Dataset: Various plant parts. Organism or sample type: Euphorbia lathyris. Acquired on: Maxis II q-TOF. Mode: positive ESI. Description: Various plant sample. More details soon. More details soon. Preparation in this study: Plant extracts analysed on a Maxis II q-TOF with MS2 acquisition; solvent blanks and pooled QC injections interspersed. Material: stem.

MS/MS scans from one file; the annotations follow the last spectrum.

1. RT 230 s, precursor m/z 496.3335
strong (>30%): 496.338 [C24H51NO7P+ (precursor)]
medium (5-30%): 104.107 [C5H14NO+] 184.072 [C5H15NO4P+]
weak (<5%): 105.109 478.326 [C24H49NO6P+ (loss of H2O)]
2. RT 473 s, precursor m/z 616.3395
strong (>30%): 293.151 [C20H21O2+] 311.161 [C20H23O3+]
medium (5-30%): 151.110 [C10H15O+] 161.095 [C11H13O+] 189.088 247.148 [C19H19+] 251.139 265.156 [C19H21O+] 275.139 [C20H19O+] 283.166 [C19H23O2+] 294.153 312.165 353.173 [C22H25O4+] 371.182 [C22H27O5+]
weak (<5%): 223.109 [C16H15O+] 233.132 [C18H17+] 255.172 [C18H23O+] 266.159
3. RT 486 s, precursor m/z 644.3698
strong (>30%): 265.157 [C19H21O+] 293.151 [C20H21O2+] 311.161 [C20H23O3+]
medium (5-30%): 151.110 [C10H15O+] 201.088 [C13H13O2+] 227.105 [C15H15O2+] 237.162 [C18H21+] 247.148 [C19H19+] 251.142 [C18H19O+] 253.125 [C10H21O7+] 275.141 [C20H19O+] 283.167 [C19H23O2+] 294.156 312.166 353.173 [C22H25O4+] 371.183 [C22H27O5+] 381.205 [C24H29O4+] 459.236 [C26H35O7+]
4. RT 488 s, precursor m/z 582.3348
strong (>30%): 175.110 [C12H15O+] 267.172 [C19H23O+] 293.153 [C20H21O2+] 295.166 [C20H23O2+] 311.161 [C20H23O3+] 313.175 [C20H25O3+]
medium (5-30%): 107.047 [C7H7O+] 133.063 [C9H9O+] 177.127 [C12H17O+] 211.111 [C15H15O+] 225.123 227.107 [C15H15O2+] 239.179 [C18H23+] 249.159 265.156 [C19H21O+] 268.175 277.155 296.170
5. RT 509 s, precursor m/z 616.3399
strong (>30%): 293.152 [C20H21O2+] 311.162 [C20H23O3+]
medium (5-30%): 149.095 [C10H13O+] 151.110 [C10H15O+] 161.095 [C11H13O+] 195.115 [C15H15+] 223.111 [C16H15O+] 233.131 [C18H17+] 237.161 [C18H21+] 247.147 [C19H19+] 251.142 [C18H19O+] 265.157 [C19H21O+] 275.142 [C20H19O+] 283.167 [C19H23O2+] 294.154 312.165 353.172 [C22H25O4+] 371.182 [C22H27O5+]
6. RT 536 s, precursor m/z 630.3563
strong (>30%): 293.152 [C20H21O2+] 311.163 [C20H23O3+]
medium (5-30%): 151.111 [C10H15O+] 161.095 [C11H13O+] 223.110 [C16H15O+] 227.105 [C15H15O2+] 237.162 [C18H21+] 247.147 [C19H19+] 251.141 [C18H19O+] 265.157 [C19H21O+] 266.161 275.141 [C20H19O+] 283.167 [C19H23O2+] 294.155 312.166 353.173 [C22H25O4+] 385.199 [C23H29O5+]
weak (<5%): 195.116 [C15H15+]
7. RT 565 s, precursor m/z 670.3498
strong (>30%): 107.049 [C7H7O+] 149.095 [C10H13O+] 265.157 [C19H21O+] 293.153 [C20H21O2+] 311.164 [C20H23O3+] 353.173 [C22H25O4+]
medium (5-30%): 223.109 [C16H15O+] 237.161 [C18H21+] 247.147 [C19H19+] 251.146 [C11H23O6+] 275.141 [C20H19O+] 283.168 [C19H23O2+] 294.155 312.165 335.164 [C22H23O3+] 354.177 367.188 [C23H27O4+] 427.207 [C25H31O6+]
8. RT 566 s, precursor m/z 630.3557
strong (>30%): 88.076 293.152 [C20H21O2+] 311.163 [C20H23O3+]
medium (5-30%): 151.110 [C10H15O+] 223.110 [C16H15O+] 237.162 [C18H21+] 247.146 [C19H19+] 251.140 [C18H19O+] 265.157 [C19H21O+] 266.159 275.141 [C20H19O+] 283.167 [C19H23O2+] 294.156 312.165 313.176 [C20H25O3+] 353.174 [C22H25O4+] 385.198 [C23H29O5+]
weak (<5%): 195.116 [C15H15+]
9. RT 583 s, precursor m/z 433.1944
strong (>30%): 311.162 [C20H23O3+]
medium (5-30%): 135.080 [C9H11O+] 195.119 209.097 [C15H13O+] 233.131 [C18H17+] 247.147 [C19H19+] 251.141 [C18H19O+] 265.157 [C19H21O+] 275.144 [C20H19O+] 283.170 [C19H23O2+] 293.152 [C20H21O2+] 294.152 312.164 433.200 [C27H29O5+ (precursor)]
weak (<5%): 249.159 276.143
10. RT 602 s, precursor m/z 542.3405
strong (>30%): 279.173 [C20H23O+]
medium (5-30%): 151.110 [C10H15O+] 195.117 [C15H15+] 197.094 [C14H13O+] 237.126 [C17H17O+] 251.178 [C19H23+] 269.189 [C19H25O+] 280.176 297.182 [C20H25O2+]
weak (<5%): 209.130 [C16H17+] 525.318 [C32H45O6+ (loss of NH3)]
11. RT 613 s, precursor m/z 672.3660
strong (>30%): 151.111 [C10H15O+] 265.156 [C19H21O+] 293.152 [C20H21O2+] 311.163 [C20H23O3+] 353.173 [C22H25O4+]
medium (5-30%): 227.106 [C15H15O2+] 237.161 [C18H21+] 247.146 [C19H19+] 266.159 275.141 [C20H19O+] 283.167 [C19H23O2+] 294.154 312.165 335.162 [C22H23O3+] 354.176 367.188 [C23H27O4+] 427.209 [C25H31O6+] 461.268 [C30H37O4+]
12. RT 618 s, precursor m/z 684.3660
strong (>30%): 107.049 [C7H7O+] 149.095 [C10H13O+] 265.157 [C19H21O+] 293.152 [C20H21O2+] 311.163 [C20H23O3+] 353.172 [C22H25O4+]
medium (5-30%): 227.105 [C15H15O2+] 237.163 [C18H21+] 247.149 [C19H19+] 266.163 275.141 [C20H19O+] 283.168 [C19H23O2+] 294.155 312.166 335.163 [C22H23O3+] 354.177 381.204 [C24H29O4+] 441.227 [C26H33O6+]
13. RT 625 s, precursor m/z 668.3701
strong (>30%): 293.151 [C20H21O2+] 311.163 [C20H23O3+]
medium (5-30%): 107.048 [C7H7O+] 133.065 [C9H9O+] 135.079 [C9H11O+] 147.116 [C11H15+] 161.096 [C11H13O+] 175.110 [C12H15O+] 189.093 227.104 [C15H15O2+] 233.129 247.147 [C19H19+] 251.142 [C18H19O+] 265.157 [C19H21O+] 275.142 [C20H19O+] 283.167 [C19H23O2+] 294.158 312.164
14. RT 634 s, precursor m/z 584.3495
strong (>30%): 313.178
medium (5-30%): 267.170 [C17H24NaO+] 295.168 314.182
weak (<5%): 355.188
15. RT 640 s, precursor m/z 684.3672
strong (>30%): 149.095 [C10H13O+] 265.156 [C19H21O+] 293.152 [C20H21O2+] 311.162 [C20H23O3+] 353.174 [C22H25O4+]
medium (5-30%): 107.049 [C7H7O+] 177.126 [C12H17O+] 223.112 [C16H15O+] 237.162 [C18H21+] 247.147 [C19H19+] 266.160 275.142 [C20H19O+] 283.167 [C19H23O2+] 294.155 312.165 335.162 [C22H23O3+] 354.176 381.203 [C24H29O4+]
16. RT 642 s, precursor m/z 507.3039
strong (>30%): 177.126 [C12H17O+] 295.168 [C20H23O2+] 313.179 [C20H25O3+]
medium (5-30%): 107.049 [C7H7O+] 213.126 [C15H17O+] 225.127 [C16H17O+] 227.141 [C16H19O+] 237.126 [C17H17O+] 253.121 [C17H17O2+] 255.137 [C17H19O2+] 267.173 [C19H23O+] 277.157 [C20H21O+] 283.168 [C19H23O2+] 285.183 [C19H25O2+] 296.171 314.182 489.299 [C32H41O4+ (loss of H2O)] 507.307 [C32H43O5+ (precursor)]
17. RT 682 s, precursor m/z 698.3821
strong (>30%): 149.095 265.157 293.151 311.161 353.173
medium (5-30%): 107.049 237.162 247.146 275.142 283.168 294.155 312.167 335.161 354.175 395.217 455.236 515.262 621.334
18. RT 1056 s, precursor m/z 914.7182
strong (>30%): 734.662 735.666
medium (5-30%): 716.652 717.656 736.669 896.715 [C57H95NNaO5+ (loss of H2O)] 897.718
19. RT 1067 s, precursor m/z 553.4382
strong (>30%): 181.048 [C9H9O4+] 199.059 [C9H11O5+]
medium (5-30%): 109.063 [C7H9O+] 182.052 200.062 311.182 [C17H27O5+]
20. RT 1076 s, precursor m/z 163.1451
strong (>30%): 107.085 [C8H11+ (loss of C4H8)] 163.147 [C12H19+ (precursor)]
medium (5-30%): 121.101 [C9H13+ (loss of C3H6)] 135.117 [C10H15+ (loss of C2H4)]
weak (<5%): 81.070 [C6H9+ (loss of C6H10)] 93.067 95.084 [C7H11+ (loss of C5H8)] 95.100
21. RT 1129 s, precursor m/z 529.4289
strong (>30%): 409.379 [C30H49+] 410.382
medium (5-30%): 95.086 [C7H11+] 109.102 [C8H13+] 121.060 123.115 [C9H15+] 135.114 149.131 [C11H17+] 163.146 [C12H19+] 189.162 [C14H21+] 191.179 [C14H23+] 203.177 [C15H23+] 205.194 [C15H25+] 217.192 219.206 411.384 469.399 [C32H53O2+ (loss of C2H4O2)] 470.399
22. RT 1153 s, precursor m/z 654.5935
strong (>30%): 280.261 [C18H34NO+] 636.588 [C40H78NO4+ (loss of H2O)] 637.594 654.601 [C40H80NO5+ (precursor)]
medium (5-30%): 119.086 [C9H11+] 191.178 [C14H23+] 203.175 245.222 262.250 [C18H32N+] 263.237 [C18H31O+] 263.264 281.268 298.273 [C18H36NO2+] 316.289 356.353 [C22H46NO2+] 409.383 425.380 618.582 [C40H76NO3+ (loss of 2 H2O)]

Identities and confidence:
1 (496.3335): Composition C24H51NO7P+; not identified further. Likely class: Glycerophospholipids.
2 (616.3395): Likely formula C34H46O9 ([M+NH4]+, ion C34H50NO9+). Likely class: Prenol lipids. (p = 0.98)
3 (644.3698): Likely formula C36H50O9 ([M+NH4]+, ion C36H54NO9+). Likely class: Prenol lipids. (p = 0.96)
4 (582.3348): Likely formula C34H44O7 ([M+NH4]+, ion C34H48NO7+). Likely class: Prenol lipids. (p = 0.93)
5 (616.3399): Likely formula C34H46O9 ([M+NH4]+, ion C34H50NO9+). Likely class: Prenol lipids. (p = 0.99)
6 (630.3563): Likely formula C35H48O9 ([M+NH4]+, ion C35H52NO9+). Likely class: Prenol lipids.
7 (670.3498): Likely formula C37H48O10 ([M+NH4]+, ion C37H52NO10+). Likely class: Prenol lipids. (p = 0.98)
8 (630.3557): Composition C35H52NO9+; not identified further. Likely class: Prenol lipids.
9 (433.1944): Composition C27H29O5+; not identified further.
10 (542.3405): Likely formula C32H44O6 ([M+NH4]+, ion C32H48NO6+). Likely class: Prenol lipids. (p = 0.99)
11 (672.3660): Likely formula C37H50O10 ([M+NH4]+, ion C37H54NO10+).
12 (684.3660): Likely formula C38H50O10 ([M+NH4]+, ion C38H54NO10+). Likely class: Prenol lipids.
13 (668.3701): Likely formula C38H50O9 ([M+NH4]+, ion C38H54NO9+). Likely class: Prenol lipids.
14 (584.3495): Composition C32H51NNaO7+; not identified further. Another ion of the same compound would help confirm this.
15 (684.3672): Likely formula C38H50O10 ([M+NH4]+, ion C38H54NO10+). Likely class: Prenol lipids. (p = 0.98)
16 (507.3039): Composition C32H43O5+; not identified further. (p = 0.91)
17 (698.3821): Not annotated.
18 (914.7182): Composition C57H97NNaO6+; not identified further. Another ion of the same compound would help confirm this. (p = 0.92)
19 (553.4382): Likely formula C33H60O6 ([M+H]+, ion C33H61O6+). (p = 0.96).
Structure candidates for C33H60O6 [M+H]+, most likely first: 0.09 tris(2-ethylhexyl) cyclohexane-1,2,4-tricarboxylate, CCCCC(CC)COC(=O)C1CCC(C(=O)OCC(CC)CCCC)C(C(=O)OCC(CC)CCCC)C1 | 0.09 tris(2-ethylhexyl) cyclohexane-1,2,3-tricarboxylate, CCCCC(CC)COC(=O)C1CCCC(C(=O)OCC(CC)CCCC)C1C(=O)OCC(CC)CCCC | 0.06 trioctyl cyclohexane-1,3,5-tricarboxylate, CCCCCCCCOC(=O)C1CC(C(=O)OCCCCCCCC)CC(C(=O)OCCCCCCCC)C1 | 0.04 tris(2-ethylhexyl) cyclohexane-1,3,5-tricarboxylate, CCCCC(CC)COC(=O)C1CC(C(=O)OCC(CC)CCCC)CC(C(=O)OCC(CC)CCCC)C1 | 0.03 tris(6-methylheptyl) cyclohexane-1,3,5-tricarboxylate, CC(C)CCCCCOC(=O)C1CC(C(=O)OCCCCCC(C)C)CC(C(=O)OCCCCCC(C)C)C1 | 0.69 something else
20 (163.1451): Composition C12H19+; not identified further.
21 (529.4289): Composition C34H57O4+; not identified further.
22 (654.5935): Likely formula C40H79NO5 ([M+H]+, ion C40H80NO5+). Likely class: Sphingolipids.
